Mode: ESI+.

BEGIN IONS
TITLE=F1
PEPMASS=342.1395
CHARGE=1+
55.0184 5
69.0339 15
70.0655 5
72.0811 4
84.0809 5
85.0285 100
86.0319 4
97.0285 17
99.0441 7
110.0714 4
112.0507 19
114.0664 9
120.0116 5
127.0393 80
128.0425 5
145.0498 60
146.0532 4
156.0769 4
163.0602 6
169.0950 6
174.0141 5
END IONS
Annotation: C12H24NO10+; most likely C12H20O10 as [M+NH4]+. No structure assigned. (p = 0.96). Retention 19 s.
Structure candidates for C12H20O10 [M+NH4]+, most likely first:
- bis-fructose 2',1:2,1'-dianhydride, OCC1OC2(COC3(CO2)OC(CO)C(O)C3O)C(O)C1O: 0.11
- OCC1OC(O)C(O)C(O)C1OC1OC2COC(C2O)C1O: 0.10
- OCC1OC2OCC3(OCC(O)C(O)C3O)OC2C(O)C1O: 0.10
- OCC1OC2OC3C(OC(CO)C(O)C3O)OC2C(O)C1O: 0.10
- OCC1OC2OCC3(OC(CO)C(O)C3O)OC2C(O)C1O: 0.09
- none of these: 0.50
Peak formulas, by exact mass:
- 55.0184: C3H3O+
- 69.0339: C4H5O+
- 85.0285: C4H5O2+
- 97.0285: C5H5O2+
- 99.0441: C5H7O2+
- 127.0393: C6H7O3+
- 145.0498: C6H9O4+
- 163.0602: C6H11O5+

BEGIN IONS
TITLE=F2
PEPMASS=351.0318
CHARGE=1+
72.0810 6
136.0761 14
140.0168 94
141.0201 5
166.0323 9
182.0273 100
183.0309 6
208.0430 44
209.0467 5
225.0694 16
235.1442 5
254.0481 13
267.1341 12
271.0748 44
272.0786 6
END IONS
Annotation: C11H15N2O7S2+; most likely C11H14N2O7S2 as [M+H]+. No structure assigned. (p = 0.98). Retention 40 s.
Structure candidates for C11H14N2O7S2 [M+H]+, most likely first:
- CC(=O)Nc1ccc(OS(=O)(=O)O)c(SCC(N)C(=O)O)c1 (in silico): 0.20
- none of these: 0.80
Peak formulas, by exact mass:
- 72.0810: C4H10N+
- 136.0761: C8H10NO+
- 140.0168: C6H6NOS+
- 166.0323: C8H8NOS+
- 182.0273: C8H8NO2S+
- 208.0430: C10H10NO2S+
- 225.0694: C10H13N2O2S+
- 254.0481: C11H12NO4S+
- 271.0748: C11H15N2O4S+

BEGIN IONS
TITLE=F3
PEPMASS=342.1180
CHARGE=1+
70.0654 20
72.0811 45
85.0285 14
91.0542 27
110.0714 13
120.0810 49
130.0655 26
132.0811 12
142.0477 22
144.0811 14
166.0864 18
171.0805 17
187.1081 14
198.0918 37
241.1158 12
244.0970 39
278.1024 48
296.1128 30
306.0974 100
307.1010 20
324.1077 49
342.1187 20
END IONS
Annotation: C15H20NO8+; most likely C15H19NO8 as [M+H]+. No structure assigned. (p = 0.94). Retention 31 s.
Structure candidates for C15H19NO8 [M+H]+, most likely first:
- O=C(O)C(Cc1ccccc1)NCC(=O)C(O)C(O)C(O)C(=O)O: 0.13
- O=C(O)C(Cc1ccccc1)NC(=O)C1OC(O)C(O)C(O)C1O (in silico): 0.11
- none of these: 0.76
Peak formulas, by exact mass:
- 70.0654: C4H8N+
- 72.0811: C4H10N+
- 85.0285: C4H5O2+
- 91.0542: C7H7+
- 120.0810: C8H10N+
- 130.0655: C9H8N+
- 132.0811: C9H10N+
- 144.0811: C10H10N+
- 166.0864: C9H12NO2+
- 171.0805: C12H11O+
- 198.0918: C13H12NO+
- 244.0970: C14H14NO3+
- 278.1024: C14H16NO5+
- 296.1128: C14H18NO6+
- 306.0974: C15H16NO6+
- 324.1077: C15H18NO7+
- 342.1187: C15H20NO8+ precursor

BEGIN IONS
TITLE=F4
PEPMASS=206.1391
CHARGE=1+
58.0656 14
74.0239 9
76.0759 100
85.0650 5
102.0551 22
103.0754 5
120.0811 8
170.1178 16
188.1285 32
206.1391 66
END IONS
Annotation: Level 2: Dexpanthenol | C9H19NO4 | [M+H]+ | C(O)(C(=O)NCCCO)C(C)(C)CO. Retention 36 s.
Peak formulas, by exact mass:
- 58.0656: C3H8N+
- 74.0239: C2H4NO2+
- 76.0759: C3H10NO+
- 85.0650: C5H9O+
- 102.0551: C4H8NO2+ (*C(=O)NCCCO)
- 103.0754: C5H11O2+ (*C(O)C(C)(C)CO)
- 170.1178: C9H16NO2+
- 188.1285: C9H18NO3+
- 206.1391: C9H20NO4+ precursor

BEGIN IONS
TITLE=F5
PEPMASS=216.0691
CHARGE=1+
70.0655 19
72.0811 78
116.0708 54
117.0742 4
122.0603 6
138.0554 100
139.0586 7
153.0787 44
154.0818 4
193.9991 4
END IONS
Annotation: C9H14NO3S+; most likely C9H13NO3S as [M+H]+. No structure assigned. (p = 0.72). Retention 30 s.
Peak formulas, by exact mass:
- 70.0655: C4H8N+
- 72.0811: C4H10N+
- 116.0708: C5H10NO2+
- 122.0603: C7H8NO+
- 138.0554: C7H8NO2+
- 153.0787: C8H11NO2+•

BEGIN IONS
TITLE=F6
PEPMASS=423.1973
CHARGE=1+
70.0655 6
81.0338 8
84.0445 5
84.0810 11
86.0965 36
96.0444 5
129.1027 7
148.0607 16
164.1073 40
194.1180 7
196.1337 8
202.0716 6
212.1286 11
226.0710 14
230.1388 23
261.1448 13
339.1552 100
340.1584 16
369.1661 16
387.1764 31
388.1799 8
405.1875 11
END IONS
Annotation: C17H31N2O10+; most likely C17H30N2O10 as [M+H]+. No structure assigned. (p = 0.95). Retention 26 s.
Structure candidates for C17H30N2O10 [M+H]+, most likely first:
- N-Fructosyl isoleucylglutamate, CCC(C)C(NCC1(O)OCC(O)C(O)C1O)C(=O)NC(CCC(=O)O)C(=O)O: 0.14
- CC(C)CC(NCC(=O)C(O)C(O)C(O)CO)C(=O)NC(CCC(=O)O)C(=O)O (in silico): 0.10
- none of these: 0.76
Peak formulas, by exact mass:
- 70.0655: C4H8N+
- 81.0338: C5H5O+
- 84.0445: C4H6NO+
- 84.0810: C5H10N+
- 86.0965: C5H12N+
- 96.0444: C5H6NO+
- 129.1027: C6H13N2O+
- 148.0607: C5H10NO4+
- 164.1073: C10H14NO+
- 194.1180: C11H16NO2+
- 196.1337: C11H18NO2+
- 202.0716: C8H12NO5+
- 212.1286: C11H18NO3+
- 226.0710: C10H12NO5+
- 230.1388: C11H20NO4+
- 261.1448: C11H21N2O5+
- 339.1552: C16H23N2O6+
- 369.1661: C17H25N2O7+
- 387.1764: C17H27N2O8+
- 405.1875: C17H29N2O9+

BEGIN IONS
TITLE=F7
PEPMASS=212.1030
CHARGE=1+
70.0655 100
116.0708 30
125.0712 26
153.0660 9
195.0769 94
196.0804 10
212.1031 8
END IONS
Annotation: Composition C9H14N3O3+; not identified further. (p = 1.00). Retention 23 s.
Peak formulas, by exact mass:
- 70.0655: C4H8N+
- 116.0708: C5H10NO2+
- 125.0712: C6H9N2O+
- 153.0660: C7H9N2O2+
- 195.0769: C9H11N2O3+
- 212.1031: C9H14N3O3+ precursor

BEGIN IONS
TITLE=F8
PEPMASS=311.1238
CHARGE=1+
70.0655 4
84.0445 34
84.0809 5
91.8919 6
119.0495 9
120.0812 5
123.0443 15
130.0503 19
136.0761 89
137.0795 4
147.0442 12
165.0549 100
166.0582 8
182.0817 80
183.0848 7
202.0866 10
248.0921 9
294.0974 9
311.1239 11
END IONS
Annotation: [M+H]+ of Glutamyltyrosine (C14H18N2O6); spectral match. NC(CCC(O)=NC(Cc1ccc(O)cc1)C(=O)O)C(=O)O. Retention 36 s.
Peak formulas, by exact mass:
- 84.0445: C4H6NO+
- 119.0495: C8H7O+
- 123.0443: C7H7O2+
- 130.0503: C5H8NO3+
- 136.0761: C8H10NO+ tyrosine immonium
- 147.0442: C9H7O2+
- 165.0549: C9H9O3+ (*C(Cc1ccc(O)cc1)C(=O)O)
- 182.0817: C9H12NO3+
- 202.0866: C12H12NO2+
- 248.0921: C13H14NO4+
- 294.0974: C14H16NO6+
- 311.1239: C14H19N2O6+ precursor

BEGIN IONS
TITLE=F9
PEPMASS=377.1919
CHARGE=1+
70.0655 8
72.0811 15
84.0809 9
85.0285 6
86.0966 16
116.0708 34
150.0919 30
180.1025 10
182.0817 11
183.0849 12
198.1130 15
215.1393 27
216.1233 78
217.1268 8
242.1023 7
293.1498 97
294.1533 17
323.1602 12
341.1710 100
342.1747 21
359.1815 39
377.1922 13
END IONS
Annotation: C16H29N2O8+; most likely C16H28N2O8 as [M+H]+. No structure assigned. (p = 0.89). Retention 38 s.
Structure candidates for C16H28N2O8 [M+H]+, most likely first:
- CC(C)C(NCC(=O)C(O)C(O)C(O)CO)C(=O)N1CCCC1C(=O)O (in silico): 0.09
- CC(C)C(NCC1(O)OC(CO)C(O)C1O)C(=O)N1CCCC1C(=O)O (in silico): 0.05
- none of these: 0.86
Peak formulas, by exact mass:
- 70.0655: C4H8N+
- 72.0811: C4H10N+
- 84.0809: C5H10N+
- 85.0285: C4H5O2+
- 86.0966: C5H12N+
- 116.0708: C5H10NO2+
- 150.0919: C9H12NO+
- 180.1025: C10H14NO2+
- 182.0817: C9H12NO3+
- 198.1130: C10H16NO3+
- 215.1393: C10H19N2O3+
- 216.1233: C10H18NO4+
- 242.1023: C11H16NO5+
- 293.1498: C15H21N2O4+
- 323.1602: C16H23N2O5+
- 341.1710: C16H25N2O6+
- 359.1815: C16H27N2O7+
- 377.1922: C16H29N2O8+ precursor

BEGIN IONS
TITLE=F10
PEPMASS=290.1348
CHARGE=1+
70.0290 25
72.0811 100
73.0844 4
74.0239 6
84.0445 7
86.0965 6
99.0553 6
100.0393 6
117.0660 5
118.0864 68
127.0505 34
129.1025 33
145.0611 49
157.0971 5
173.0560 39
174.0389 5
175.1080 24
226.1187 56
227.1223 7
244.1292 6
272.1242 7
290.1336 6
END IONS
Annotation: C11H20N3O6+; most likely C11H19N3O6 as [M+H]+. No structure assigned. (p = 1.00). Retention 27 s.
Structure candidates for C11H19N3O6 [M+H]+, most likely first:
- Asp-Gly-Val, CC(C)C(NC(=O)CNC(=O)C(N)CC(=O)O)C(=O)O: 0.14
- CC(C)C(NC(=O)CNC(=O)CC(N)C(=O)O)C(=O)O (in silico): 0.04
- none of these: 0.82
Peak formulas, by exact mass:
- 70.0290: C3H4NO+
- 72.0811: C4H10N+
- 74.0239: C2H4NO2+
- 84.0445: C4H6NO+
- 86.0965: C5H12N+
- 99.0553: C4H7N2O+
- 100.0393: C4H6NO2+
- 117.0660: C4H9N2O2+
- 118.0864: C5H12NO2+
- 127.0505: C5H7N2O2+
- 129.1025: C6H13N2O+
- 145.0611: C5H9N2O3+
- 157.0971: C7H13N2O2+
- 173.0560: C6H9N2O4+
- 175.1080: C7H15N2O3+
- 226.1187: C10H16N3O3+
- 244.1292: C10H18N3O4+
- 272.1242: C11H18N3O5+
- 290.1336: C11H20N3O6+ precursor

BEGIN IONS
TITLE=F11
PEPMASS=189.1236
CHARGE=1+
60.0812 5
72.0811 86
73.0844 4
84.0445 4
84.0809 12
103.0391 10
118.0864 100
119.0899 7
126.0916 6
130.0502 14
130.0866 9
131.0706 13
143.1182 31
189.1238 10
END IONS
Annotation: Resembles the [M+H]+ spectrum of Gly-Val (CC(C)C(NC(=O)CN)C(=O)O, m/z 175.1077); the precursor differs by +CH2. 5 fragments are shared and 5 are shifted. Ion C8H17N2O3+, neutral C8H16N2O3. Suggests one more CH2 (methylated form or homolog). The formula is firmer than the structure. Retention 21 s.
Peak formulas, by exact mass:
- 72.0811: C4H10N+
- 84.0445: C4H6NO+
- 84.0809: C5H10N+
- 118.0864: C5H12NO2+
- 130.0866: C6H12NO2+
- 143.1182: C7H15N2O+
- 189.1238: C8H17N2O3+ precursor

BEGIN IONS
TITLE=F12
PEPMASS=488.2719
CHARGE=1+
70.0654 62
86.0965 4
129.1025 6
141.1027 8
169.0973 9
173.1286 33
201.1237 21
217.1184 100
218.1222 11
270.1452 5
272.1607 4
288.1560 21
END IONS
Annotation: C21H38N5O8+; most likely C21H37N5O8 as [M+H]+. No structure assigned. (p = 0.99). Retention 36 s.
Peak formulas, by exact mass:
- 70.0654: C4H8N+
- 86.0965: C5H12N+
- 129.1025: C6H13N2O+
- 141.1027: C7H13N2O+
- 169.0973: C8H13N2O2+
- 173.1286: C8H17N2O2+
- 201.1237: C9H17N2O3+
- 217.1184: C9H17N2O4+
- 270.1452: C12H20N3O4+
- 272.1607: C12H22N3O4+
- 288.1560: C12H22N3O5+

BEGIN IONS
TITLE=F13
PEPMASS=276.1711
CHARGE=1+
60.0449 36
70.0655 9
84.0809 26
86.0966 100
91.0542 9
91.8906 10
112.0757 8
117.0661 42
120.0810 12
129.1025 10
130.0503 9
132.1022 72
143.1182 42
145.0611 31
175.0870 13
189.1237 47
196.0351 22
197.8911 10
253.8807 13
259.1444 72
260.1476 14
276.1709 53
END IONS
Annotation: Composition C15H22N3O2+; not identified further. (p = 0.98). Retention 42 s.
Structure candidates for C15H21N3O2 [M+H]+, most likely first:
- 3-(4-aminobutyl)-6-benzylpiperazine-2,5-dione, NCCCCC1NC(=O)C(Cc2ccccc2)NC1=O: 0.11
- none of these: 0.89
Peak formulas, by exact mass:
- 60.0449: C2H6NO+
- 70.0655: C4H8N+
- 84.0809: C5H10N+
- 86.0966: C5H12N+
- 91.0542: C7H7+
- 112.0757: C6H10NO+
- 117.0661: C4H9N2O2+
- 120.0810: C8H10N+
- 129.1025: C6H13N2O+
- 132.1022: C6H14NO2+
- 143.1182: C7H15N2O+
- 175.0870: C10H11N2O+
- 259.1444: C15H19N2O2+
- 276.1709: C15H22N3O2+ precursor

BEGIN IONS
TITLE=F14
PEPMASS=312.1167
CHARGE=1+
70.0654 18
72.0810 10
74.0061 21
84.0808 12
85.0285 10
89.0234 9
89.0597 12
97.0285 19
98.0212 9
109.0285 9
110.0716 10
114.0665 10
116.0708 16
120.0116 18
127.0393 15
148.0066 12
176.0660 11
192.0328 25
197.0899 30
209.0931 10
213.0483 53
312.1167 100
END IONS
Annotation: C11H19N3NaO6+; most likely C11H19N3O6 as [M+Na]+. No structure assigned. This ion alone may not settle the call. (p = 0.93). Retention 27 s.
Peak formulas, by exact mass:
- 70.0654: C4H8N+
- 72.0810: C4H10N+
- 84.0808: C5H10N+
- 85.0285: C4H5O2+
- 89.0234: C3H5O3+
- 89.0597: C4H9O2+
- 97.0285: C5H5O2+
- 98.0212: C2H5NNaO2+
- 109.0285: C6H5O2+
- 110.0716: C5H8N3+
- 114.0665: C4H8N3O+
- 116.0708: C5H10NO2+
- 127.0393: C6H7O3+
- 176.0660: C5H10N3O4+
- 197.0899: C7H14N2NaO3+
- 209.0931: C10H13N2O3+
- 213.0483: C6H10N2NaO5+
- 312.1167: C11H19N3NaO6+ precursor

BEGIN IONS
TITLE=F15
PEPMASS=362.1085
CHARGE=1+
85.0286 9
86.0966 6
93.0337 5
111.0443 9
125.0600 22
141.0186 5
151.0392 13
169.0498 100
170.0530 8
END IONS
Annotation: Composition C14H20NO10+; not identified further. (p = 1.00). Retention 39 s.
Peak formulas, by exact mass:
- 85.0286: C4H5O2+
- 93.0337: C6H5O+
- 111.0443: C6H7O2+
- 125.0600: C7H9O2+
- 141.0186: C6H5O4+
- 151.0392: C8H7O3+
- 169.0498: C8H9O4+

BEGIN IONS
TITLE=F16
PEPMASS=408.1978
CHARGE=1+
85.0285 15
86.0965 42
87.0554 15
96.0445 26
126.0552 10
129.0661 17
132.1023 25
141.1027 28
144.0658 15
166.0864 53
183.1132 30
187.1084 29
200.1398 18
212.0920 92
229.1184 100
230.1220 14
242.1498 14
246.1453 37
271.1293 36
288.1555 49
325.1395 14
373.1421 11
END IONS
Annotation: C16H30N3O9+; most likely C16H29N3O9 as [M+H]+. No structure assigned. (p = 0.98). Retention 52 s.
Structure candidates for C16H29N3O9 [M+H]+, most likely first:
- CC(C)CC(NC(=O)C(N)CC(=O)NC1OC(CO)C(O)C(O)C1O)C(=O)O (in silico): 0.11
- CCC(C)C(NC(=O)C(N)CC(=O)NC1OC(CO)C(O)C(O)C1O)C(=O)O (in silico): 0.04
- none of these: 0.85
Peak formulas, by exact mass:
- 85.0285: C4H5O2+
- 86.0965: C5H12N+
- 87.0554: C3H7N2O+
- 96.0445: C5H6NO+
- 126.0552: C6H8NO2+
- 129.0661: C5H9N2O2+
- 132.1023: C6H14NO2+
- 141.1027: C7H13N2O+
- 144.0658: C6H10NO3+
- 166.0864: C9H12NO2+
- 183.1132: C9H15N2O2+
- 187.1084: C8H15N2O3+
- 200.1398: C9H18N3O2+
- 212.0920: C10H14NO4+
- 229.1184: C10H17N2O4+
- 242.1498: C11H20N3O3+
- 246.1453: C10H20N3O4+
- 271.1293: C12H19N2O5+
- 288.1555: C12H22N3O5+
- 325.1395: C15H21N2O6+

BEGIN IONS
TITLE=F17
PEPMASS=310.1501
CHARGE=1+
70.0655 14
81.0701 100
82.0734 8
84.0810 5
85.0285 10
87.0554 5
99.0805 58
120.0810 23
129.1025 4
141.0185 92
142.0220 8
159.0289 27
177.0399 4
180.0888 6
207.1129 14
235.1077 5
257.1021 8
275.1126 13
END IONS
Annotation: Composition C12H24NO8+; not identified further. (p = 1.00). Retention 53 s.
Peak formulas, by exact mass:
- 81.0701: C6H9+
- 85.0285: C4H5O2+
- 99.0805: C6H11O+
- 141.0185: C6H5O4+
- 159.0289: C6H7O5+
- 177.0399: C6H9O6+
- 257.1021: C12H17O6+
- 275.1126: C12H19O7+

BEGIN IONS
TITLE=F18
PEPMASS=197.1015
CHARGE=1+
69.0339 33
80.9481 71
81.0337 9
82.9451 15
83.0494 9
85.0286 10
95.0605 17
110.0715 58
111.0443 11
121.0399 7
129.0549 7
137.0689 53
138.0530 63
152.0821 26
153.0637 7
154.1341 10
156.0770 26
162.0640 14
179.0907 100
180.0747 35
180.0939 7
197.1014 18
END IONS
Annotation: C6H14N4NaO2+; most likely C6H14N4O2 as [M+Na]+. No structure assigned. Class: Carboxylic acids and derivatives. (p = 0.94). Retention 15 s.
Structure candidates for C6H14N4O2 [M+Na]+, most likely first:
- Arginine, NC(N)=NCCCC(N)C(=O)O: 0.27
- none of these: 0.73
Peak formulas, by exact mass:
- 69.0339: C4H5O+
- 85.0286: C4H5O2+
- 95.0605: C5H7N2+
- 110.0715: C5H8N3+
- 137.0689: C5H10N2NaO+
- 138.0530: C5H9NNaO2+
- 153.0637: C5H10N2NaO2+
- 156.0770: C6H10N3O2+
- 179.0907: C6H12N4NaO+
- 180.0747: C6H11N3NaO2+
- 197.1014: C6H14N4NaO2+ precursor

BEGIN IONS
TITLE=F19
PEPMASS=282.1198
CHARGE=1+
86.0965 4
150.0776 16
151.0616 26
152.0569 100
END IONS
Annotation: Ion formula probably C11H16N5O4+. (p = 0.85). Retention 22 s.
Peak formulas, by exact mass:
- 86.0965: C5H12N+
- 150.0776: C6H8N5+
- 151.0616: C6H7N4O+
- 152.0569: C5H6N5O+

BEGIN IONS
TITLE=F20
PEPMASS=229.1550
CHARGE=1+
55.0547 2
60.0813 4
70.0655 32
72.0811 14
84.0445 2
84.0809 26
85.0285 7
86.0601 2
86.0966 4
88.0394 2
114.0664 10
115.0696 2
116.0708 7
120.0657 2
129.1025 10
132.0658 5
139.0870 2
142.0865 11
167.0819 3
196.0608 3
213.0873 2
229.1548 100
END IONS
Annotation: Composition C11H21N2O3+; not identified further. (p = 0.99). Retention 28 s.
Peak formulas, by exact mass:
- 55.0547: C4H7+
- 60.0813: C3H10N+
- 70.0655: C4H8N+
- 72.0811: C4H10N+
- 84.0445: C4H6NO+
- 84.0809: C5H10N+
- 85.0285: C4H5O2+
- 86.0601: C4H8NO+
- 86.0966: C5H12N+
- 88.0394: C3H6NO2+
- 116.0708: C5H10NO2+
- 120.0657: C4H10NO3+
- 129.1025: C6H13N2O+
- 132.0658: C5H10NO3+
- 139.0870: C7H11N2O+
- 142.0865: C7H12NO2+
- 167.0819: C8H11N2O2+
- 229.1548: C11H21N2O3+ precursor

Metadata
Organism: Homo sapiens
Instrument: Q Exactive
Study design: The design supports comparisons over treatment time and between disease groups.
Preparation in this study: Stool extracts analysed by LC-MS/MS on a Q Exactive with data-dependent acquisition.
Material: feces
Time: week 0
Clinical group: Crohn's disease
Study: Untargeted Metabolomics Samples UCSD
MassIVE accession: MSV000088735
